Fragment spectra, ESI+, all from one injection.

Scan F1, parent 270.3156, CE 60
strong (>30%): 270.3156 [C18H40N+ precursor]
medium (5-30%): 57.0708 [C4H9+] 186.2219 [C12H28N+ (loss of C6H12)]
weak (<5%): 55.0551 [C4H7+] 85.1018 [C6H13+] 102.1283 [C6H16N+] 184.2065 [C12H26N+ (loss of C6H14)]
Which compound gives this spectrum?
The ion is C18H40N+. (p = 1.00). RT = 12.9 min

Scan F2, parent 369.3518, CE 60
strong (>30%): 55.0552 [C4H7+] 67.0550 [C5H7+] 79.0549 [C6H7+] 81.0706 [C6H9+] 91.0549 [C7H7+] 93.0704 [C7H9+] 95.0860 [C7H11+] 105.0702 [C8H9+] 109.1015 [C8H13+] 147.1169 [C11H15+]
What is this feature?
The ion is C27H45+. (p = 1.00). RT = 12.8 min

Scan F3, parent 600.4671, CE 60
strong (>30%): 57.0708 [C4H9+] 59.0500 [C3H7O+] 87.0448 [C4H7O2+] 89.0604 [C4H9O2+]
medium (5-30%): 55.0553 [C4H7+] 57.0344 [C3H5O+] 73.0292 [C3H5O2+] 133.0861 [C6H13O3+] 172.0111 241.9500
Which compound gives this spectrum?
Polidocanol, CCCCCCCCCCCCOCCOCCOCCOCCOCCOCCOCCOCCOCCO or a close isomer (C30H62O10, [M+NH4]+). Likely class: Organooxygen compounds. (p = 0.97). RT = 12.7 min.
Structure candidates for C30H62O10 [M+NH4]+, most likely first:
  Polidocanol, CCCCCCCCCCCCOCCOCCOCCOCCOCCOCCOCCOCCOCCO, p=0.46
  something else, p=0.54

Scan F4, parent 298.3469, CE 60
strong (>30%): 298.3467 [C20H44N+ precursor]
medium (5-30%): 57.0708 [C4H9+] 71.0863 [C5H11+] 102.1280 [C6H16N+] 186.2218 [C12H28N+]
weak (<5%): 196.0992 211.1234 224.0938 225.1015 271.1442
Which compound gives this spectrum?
The ion is C20H44N+. (p = 1.00). RT = 12.8 min

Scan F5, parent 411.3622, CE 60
strong (>30%): 79.0550 [C6H7+] 97.0654 [C6H9O+] 109.0651 [C7H9O+]
medium (5-30%): 55.0553 [C4H7+] 69.0708 [C5H9+] 81.0706 [C6H9+] 87.0447 91.0548 [C7H7+] 95.0863 [C7H11+] 105.0704 [C8H9+]
Annotation?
C29H47O+; most likely C29H46O as [M+H]+. No structure assigned. (p = 0.97). RT = 12.8 min.
Structure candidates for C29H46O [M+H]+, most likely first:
  Stigmasta-4,22-dien-3-one, CCC(C=CC(C)C1CCC2C3CCC4=CC(=O)CCC4(C)C3CCC12C)C(C)C, p=0.30
  C=C(CCC(C)C1CCC2C3CCC4=CC(=O)CCC4(C)C3CCC12C)C(C)CC, p=0.05
  CC(=CC(C)C1CCC2C3CCC4=CC(=O)CCC4(C)C3CCC12C)C(C)C(C)C, p=0.04
  C=C(CCC(C)C1CCC2C3CCC4=CC(=O)CCC4(C)C3CCC12C)C(C)(C)C, p=0.04
  CCC(=CCC(C)C)C(C)C1CCC2C3CCC4=CC(=O)CCC4(C)C3CCC12C, p=0.04
  something else, p=0.53

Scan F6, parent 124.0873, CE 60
strong (>30%): 124.0872 [C6H10N3+ precursor]
medium (5-30%): 83.0609 [C4H7N2+ (loss of C2H3N)]
weak (<5%): 56.0504 [C3H6N+ (loss of C3H4N2)] 74.9111
Best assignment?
The ion is C6H10N3+. (p = 0.92). RT = 12.8 min

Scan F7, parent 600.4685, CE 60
strong (>30%): 57.0708 [C4H9+] 59.0500 [C3H7O+] 87.0446 [C4H7O2+] 89.0603 [C4H9O2+]
medium (5-30%): 73.0292 [C3H5O2+] 79.0334 80.9222 133.0860 [C6H13O3+] 307.0069
What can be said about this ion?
Polidocanol, CCCCCCCCCCCCOCCOCCOCCOCCOCCOCCOCCOCCOCCO or a close isomer (C30H62O10, [M+NH4]+). (p = 0.97). RT = 13.0 min.
Structure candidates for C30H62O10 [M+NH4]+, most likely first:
  Polidocanol, CCCCCCCCCCCCOCCOCCOCCOCCOCCOCCOCCOCCOCCO, p=0.46
  something else, p=0.54

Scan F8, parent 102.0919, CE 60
strong (>30%): 58.0660 [C3H8N+ (loss of C2H4O)] 102.0919 [C5H12NO+ precursor]
medium (5-30%): 74.0972 [C4H12N+ (loss of CO)]
weak (<5%): 56.0504 [C3H6N+ (loss of C2H6O)] 60.0452 61.0405 71.0738 72.0816 [C4H10N+ (loss of CH2O)] 84.0814
Annotation?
The ion is C5H12NO+. (p = 1.00). RT = 13.0 min

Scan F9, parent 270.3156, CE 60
strong (>30%): 270.3156 [C18H40N+ precursor]
medium (5-30%): 57.0708 [C4H9+] 102.1283 [C6H16N+] 186.2217 [C12H28N+ (loss of C6H12)]
weak (<5%): 60.9323 85.1018 [C6H13+] 135.9397 184.2073 [C12H26N+ (loss of C6H14)] 184.2218 257.9644
Which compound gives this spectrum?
The ion is C18H40N+. (p = 1.00). RT = 12.7 min

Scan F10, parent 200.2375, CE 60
strong (>30%): 200.2374 [C13H30N+ precursor]
medium (5-30%): 57.0708 [C4H9+] 116.1437 [C7H18N+ (loss of C6H12)]
weak (<5%): 85.1017 [C6H13+]
Which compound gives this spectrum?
The ion is C13H30N+. (p = 1.00). RT = 12.8 min

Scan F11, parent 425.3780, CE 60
strong (>30%): 67.0550 [C5H7+] 69.0708 [C5H9+] 79.0551 [C6H7+] 81.0706 [C6H9+] 91.0549 [C7H7+] 93.0703 [C7H9+] 95.0860 [C7H11+] 105.0704 [C8H9+] 107.0861 [C8H11+] 109.1015 [C8H13+]
Which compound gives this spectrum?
The ion is C30H49O+. (p = 1.00). RT = 12.8 min

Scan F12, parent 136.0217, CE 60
strong (>30%): 136.0217 [C7H6NS+ precursor]
medium (5-30%): 109.0112 [C6H5S+ (loss of HCN)]
weak (<5%): 53.0394 54.0348 [C3H4N+ (loss of C4H2S)] 55.0426 65.0395 [C5H5+ (loss of C2HNS)] 91.0548 95.0496 95.0610 121.0889
Best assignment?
The ion is C7H6NS+. Likely class: Benzothiazoles. (p = 1.00). RT = 12.9 min

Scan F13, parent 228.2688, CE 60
strong (>30%): 57.0708 [C4H9+] 228.2688 [C15H34N+ precursor]
medium (5-30%): 71.0863 [C5H11+] 116.1437 [C7H18N+] 118.9679
weak (<5%): 55.0550 [C4H7+] 59.9311 60.9389 119.9757 163.9649
What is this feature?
The ion is C15H34N+. (p = 1.00). RT = 13.0 min

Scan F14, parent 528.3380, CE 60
strong (>30%): 59.0501 [C3H7O+] 73.0293 [C3H5O2+] 87.0447 [C4H7O2+]
medium (5-30%): 89.0602 [C4H9O2+] 107.9672
weak (<5%): 222.1151 323.3192 444.2134
Identity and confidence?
C24H50NO11+; most likely C24H46O11 as [M+NH4]+. No structure assigned. (p = 0.96). RT = 12.8 min

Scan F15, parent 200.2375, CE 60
strong (>30%): 200.2374 [C13H30N+ precursor]
medium (5-30%): 57.0708 [C4H9+] 116.1438 [C7H18N+ (loss of C6H12)]
weak (<5%): 56.8918 85.1020 [C6H13+] 117.1465 131.1746
Annotation?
The ion is C13H30N+. (p = 1.00). RT = 12.9 min

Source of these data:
Organism: Rattus norvegicus
Acquired on: Thermo Q Exactive Orbitrap
Run details: material: feces; treatment: normal saline (CCl4 model control); health: CCl4-induced liver fibrosis; time: 2 weeks; concentration: 0.90%
Study: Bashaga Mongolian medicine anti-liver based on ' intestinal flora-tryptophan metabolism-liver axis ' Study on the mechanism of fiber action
